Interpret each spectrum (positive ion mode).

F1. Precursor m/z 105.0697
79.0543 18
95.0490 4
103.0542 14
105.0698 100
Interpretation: The ion is C8H9+. Estimated probability 1.00. RT = 4.8 min.
Peaks: m/z 105.0698 C8H9+ precursor; m/z 79.0543 C6H7+ (loss of C2H2)

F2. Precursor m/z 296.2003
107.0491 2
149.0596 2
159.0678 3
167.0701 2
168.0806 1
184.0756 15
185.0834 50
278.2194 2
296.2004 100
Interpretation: Precursor ion composition C20H26NO+; no structure assigned. RT = 4.8 min.
Peaks: m/z 296.2004 C20H26NO+ precursor; m/z 185.0834 C12H11NO+•; m/z 184.0756 C12H10NO+ (loss of C8H16)

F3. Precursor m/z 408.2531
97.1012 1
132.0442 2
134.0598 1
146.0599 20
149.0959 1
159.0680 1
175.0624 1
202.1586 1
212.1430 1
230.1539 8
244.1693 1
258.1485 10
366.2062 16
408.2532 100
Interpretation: The ion is C26H34NO3+. Estimated probability 0.98. RT = 4.8 min.
Peaks: m/z 408.2532 C26H34NO3+ precursor; m/z 366.2062 C23H28NO3+ (loss of C3H6); m/z 258.1485 C16H20NO2+ (loss of C10H14O); m/z 230.1539 C15H20NO+ (loss of C11H14O2); m/z 202.1586 C14H20N+; m/z 146.0599 C9H8NO+; m/z 134.0598 C8H8NO+; m/z 132.0442 C8H6NO+; m/z 97.1012 C7H13+

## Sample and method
Organism or sample type: Homo sapiens
MS platform: Q Exactive
Study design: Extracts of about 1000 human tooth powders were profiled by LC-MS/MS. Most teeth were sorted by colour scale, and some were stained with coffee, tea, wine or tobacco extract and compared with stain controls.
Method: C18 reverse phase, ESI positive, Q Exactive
Material: tooth powder
Extract: methanol-water (1:1)
Clinical group: no disease reported
Dataset: phase2 1000 teeth
